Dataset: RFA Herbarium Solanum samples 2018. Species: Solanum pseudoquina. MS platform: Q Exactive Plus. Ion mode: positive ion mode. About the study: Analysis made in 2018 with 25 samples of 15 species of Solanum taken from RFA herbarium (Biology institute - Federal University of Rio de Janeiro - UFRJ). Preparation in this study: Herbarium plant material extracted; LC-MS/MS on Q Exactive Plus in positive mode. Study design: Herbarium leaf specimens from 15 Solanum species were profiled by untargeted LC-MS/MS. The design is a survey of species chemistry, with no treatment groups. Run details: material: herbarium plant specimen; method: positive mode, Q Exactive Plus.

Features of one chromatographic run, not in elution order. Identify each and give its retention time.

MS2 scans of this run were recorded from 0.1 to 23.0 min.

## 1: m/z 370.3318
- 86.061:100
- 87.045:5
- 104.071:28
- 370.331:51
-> C22H44NO3+; most likely C22H43NO3 as [M+H]+. No structure assigned. Class: Fatty Acyls. RT 19.8 min.
Assigned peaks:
- 86.061 C4H8NO+
- 87.045 C4H7O2+
- 104.071 C4H10NO2+
- 370.331 C22H44NO3+ (precursor)
Ranked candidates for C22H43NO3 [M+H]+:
- N-Stearoyl GABA, CCCCCCCCCCCCCCCCCC(=O)NCCCC(=O)O: 0.24
- other: 0.76

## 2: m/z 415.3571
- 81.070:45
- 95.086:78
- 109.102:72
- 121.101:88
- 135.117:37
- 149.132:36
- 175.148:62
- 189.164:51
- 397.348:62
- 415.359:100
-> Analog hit: Panaxadiol | CC1(C)CCCC(C)(C2CCC3(C)C2C(O)CC2C4(C)CCC(O)C(C)(C)C4CCC23C)O1 | [M+H-H2O]+ | delta -28.0313 | -C2H4. That gives C28H47O2+. The scaffold is a hypothesis. RT 20.8 min.
Assigned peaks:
- 81.070 C6H9+
- 95.086 C7H11+
- 109.102 C8H13+
- 121.101 C9H13+
- 135.117 C10H15+
- 149.132 C11H17+
- 175.148 C13H19+
- 189.164 C14H21+
- 397.348 C28H45O+ loss of H2O
- 415.359 C28H47O2+ (precursor)

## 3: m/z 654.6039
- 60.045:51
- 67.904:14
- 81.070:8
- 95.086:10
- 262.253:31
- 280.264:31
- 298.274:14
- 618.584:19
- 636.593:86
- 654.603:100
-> C40H80NO5+; most likely C40H79NO5 as [M+H]+. No structure assigned. RT 20.8 min.
Assigned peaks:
- 60.045 C2H6NO+
- 81.070 C6H9+
- 95.086 C7H11+
- 262.253 C18H32N+
- 280.264 C18H34NO+
- 298.274 C18H36NO2+
- 618.584 C40H76NO3+ loss of 2 H2O
- 636.593 C40H78NO4+ loss of H2O
- 654.603 C40H80NO5+ (precursor)

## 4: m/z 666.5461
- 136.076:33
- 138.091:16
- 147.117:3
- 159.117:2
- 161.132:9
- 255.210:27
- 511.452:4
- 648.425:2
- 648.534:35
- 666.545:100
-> Tentative composition C43H72NO4+. RT 20.1 min.
Assigned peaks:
- 136.076 C8H10NO+
- 138.091 C8H12NO+
- 147.117 C11H15+
- 159.117 C12H15+
- 161.132 C12H17+
- 255.210 C19H27+
- 511.452 C35H59O2+
- 648.534 C43H70NO3+ loss of H2O
- 666.545 C43H72NO4+ (precursor)

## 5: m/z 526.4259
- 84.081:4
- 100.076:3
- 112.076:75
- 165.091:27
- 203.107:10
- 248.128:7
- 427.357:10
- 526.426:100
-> The ion is C34H56NO3+. Class: Prenol lipids. RT 20.7 min.
Assigned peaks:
- 84.081 C5H10N+
- 100.076 C5H10NO+
- 112.076 C6H10NO+
- 165.091 C10H13O2+
- 203.107 C13H15O2+
- 248.128 C14H18NO3+
- 427.357 C29H47O2+ loss of C5H9NO
- 526.426 C34H56NO3+ (precursor)

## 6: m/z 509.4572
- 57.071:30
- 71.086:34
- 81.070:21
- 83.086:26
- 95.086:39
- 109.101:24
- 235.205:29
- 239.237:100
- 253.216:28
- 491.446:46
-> The ion is C32H61O4+. RT 21.5 min.
Assigned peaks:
- 57.071 C4H9+
- 71.086 C5H11+
- 81.070 C6H9+
- 83.086 C6H11+
- 95.086 C7H11+
- 109.101 C8H13+
- 235.205 C16H27O+
- 239.237 C16H31O+
- 253.216 C16H29O2+
- 491.446 C32H59O3+ loss of H2O

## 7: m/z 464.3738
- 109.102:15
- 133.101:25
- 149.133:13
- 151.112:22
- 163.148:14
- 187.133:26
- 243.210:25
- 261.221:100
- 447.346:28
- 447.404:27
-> Tentative composition C28H50NO4+. RT 20.5 min.
Assigned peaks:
- 109.102 C8H13+
- 133.101 C10H13+
- 149.133 C11H17+
- 151.112 C10H15O+
- 163.148 C12H19+
- 187.133 C10H19O3+
- 243.210 C18H27+
- 261.221 C18H29O+
- 447.346 C28H47O4+ loss of NH3

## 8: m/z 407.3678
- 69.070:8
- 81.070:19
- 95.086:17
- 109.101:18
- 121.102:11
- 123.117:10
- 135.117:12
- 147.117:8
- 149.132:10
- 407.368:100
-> The ion is C30H47+. RT 20.5 min.
Assigned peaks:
- 69.070 C5H9+
- 81.070 C6H9+
- 95.086 C7H11+
- 109.101 C8H13+
- 121.102 C9H13+
- 123.117 C9H15+
- 135.117 C10H15+
- 147.117 C11H15+
- 149.132 C11H17+
- 407.368 C30H47+ (precursor)

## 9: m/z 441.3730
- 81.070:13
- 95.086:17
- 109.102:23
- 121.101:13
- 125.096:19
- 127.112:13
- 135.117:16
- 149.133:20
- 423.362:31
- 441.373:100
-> The ion is C30H49O2+. Class: Prenol lipids. RT 19.7 min.
Assigned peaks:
- 81.070 C6H9+
- 95.086 C7H11+
- 109.102 C8H13+
- 121.101 C9H13+
- 125.096 C8H13O+
- 127.112 C8H15O+
- 135.117 C10H15+
- 149.133 C11H17+
- 423.362 C30H47O+ loss of H2O
- 441.373 C30H49O2+ (precursor)
Ranked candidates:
- 22-Hydoxy-2-hopen-1-one, CC(C)(O)C1CCC2(C)C1CCC1(C)C2CCC2C3(C)C(=O)C=CC(C)(C)C3CCC21C as [M+H]+: 0.10
- ocotillone, CC(C)(O)C1CCC(C)(C2CCC3(C)C2CCC2C4(C)CCC(=O)C(C)(C)C4CCC23C)O1 as [M+H-H2O]+: 0.04
- other: 0.86
